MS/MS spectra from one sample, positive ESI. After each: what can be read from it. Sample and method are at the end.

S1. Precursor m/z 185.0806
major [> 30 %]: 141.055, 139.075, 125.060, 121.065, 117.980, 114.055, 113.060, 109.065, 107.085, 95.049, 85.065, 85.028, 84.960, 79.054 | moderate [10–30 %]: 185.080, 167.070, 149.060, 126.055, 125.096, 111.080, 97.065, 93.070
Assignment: The ion is C9H13O4+. Confidence 0.93. Eluted at 31 s.
Peak assignments: 79.054 C6H7+ loss of C3H6O4; 85.028 C4H5O2+ loss of C5H8O2; 85.065 C5H9O+ loss of C4H4O3; 93.070 C7H9+ loss of C2H4O4; 95.049 C6H7O+ loss of C3H6O3; 97.065 C6H9O+ loss of C3H4O3; 107.085 C8H11+ loss of CH2O4; 109.065 C7H9O+ loss of C2H4O3; 111.080 C7H11O+ loss of C2H2O3; 113.060 C6H9O2+ loss of C3H4O2; 121.065 C8H9O+ loss of CH2O2 + H2O; 125.060 C7H9O2+ loss of C2H4O2; 139.075 C8H11O2+ loss of CH2O2; 141.055 C7H9O3+ loss of C2H4O; 149.060 C9H9O2+ loss of 2 H2O; 167.070 C9H11O3+ loss of H2O; 185.080 C9H13O4+ (precursor)

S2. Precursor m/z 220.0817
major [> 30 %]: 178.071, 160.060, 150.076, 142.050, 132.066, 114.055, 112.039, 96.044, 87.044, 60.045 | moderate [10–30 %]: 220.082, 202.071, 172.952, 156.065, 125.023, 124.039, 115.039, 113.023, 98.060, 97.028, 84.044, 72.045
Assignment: The ion is C8H14NO6+. Confidence 1.00. Eluted at 19 s.
Peak assignments: 60.045 C2H6NO+ loss of C6H8O5; 72.045 C3H6NO+ loss of C5H8O5; 84.044 C4H6NO+ loss of C4H8O5; 87.044 C4H7O2+ loss of C4H7NO4; 96.044 C5H6NO+ loss of C3H8O5; 97.028 C5H5O2+ loss of C3H9NO4; 98.060 C5H8NO+ loss of C3H6O5; 112.039 C5H6NO2+ loss of C3H8O4; 113.023 C5H5O3+ loss of C3H9NO3; 114.055 C5H8NO2+ loss of C3H6O4; 115.039 C5H7O3+ loss of C3H7NO3; 124.039 C6H6NO2+ loss of C2H8O4; 125.023 C6H5O3+ loss of C2H9NO3; 132.066 C5H10NO3+ loss of C3H4O3; 142.050 C6H8NO3+ loss of C2H6O3; 150.076 C5H12NO4+ loss of C3H2O2; 156.065 C7H10NO3+ loss of CH2O2 + H2O; 160.060 C6H10NO4+ loss of C2H4O2; 178.071 C6H12NO5+ loss of C2H2O; 202.071 C8H12NO5+ loss of H2O; 220.082 C8H14NO6+ (precursor)

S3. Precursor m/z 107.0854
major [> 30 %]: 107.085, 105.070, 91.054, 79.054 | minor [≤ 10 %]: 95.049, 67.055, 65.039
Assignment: The ion is C8H11+. Confidence 1.00. Eluted at 56 s.
Peak assignments: 65.039 C5H5+ loss of C3H6; 67.055 C5H7+ loss of C3H4; 79.054 C6H7+ loss of C2H4; 91.054 C7H7+ loss of CH4; 107.085 C8H11+ (precursor)

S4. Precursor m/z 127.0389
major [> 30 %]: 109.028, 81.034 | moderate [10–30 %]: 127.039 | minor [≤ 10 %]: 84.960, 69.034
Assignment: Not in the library, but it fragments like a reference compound (Cc1cc(O)c(C)o1) offset by +13.9793 = +O -H2. Likely C6H6O3, observed as [M+H]+. Likely change: CH2 oxidized to a carbonyl. The formula is firmer than the structure. Eluted at 34 s.
Peak assignments: 69.034 C4H5O+ loss of C2H2O2; 81.034 C5H5O+ loss of CH2O2; 109.028 C6H5O2+ loss of H2O; 127.039 C6H7O3+ (precursor)

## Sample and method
Source given for the study: environmental samples
Mass spectrometer: Q Exactive
Study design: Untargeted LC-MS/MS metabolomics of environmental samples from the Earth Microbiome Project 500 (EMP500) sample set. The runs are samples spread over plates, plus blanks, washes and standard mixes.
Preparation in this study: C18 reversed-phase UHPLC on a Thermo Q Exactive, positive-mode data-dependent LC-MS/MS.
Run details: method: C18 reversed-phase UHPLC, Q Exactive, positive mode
Title: EMP 500 Metabolomics
Tags: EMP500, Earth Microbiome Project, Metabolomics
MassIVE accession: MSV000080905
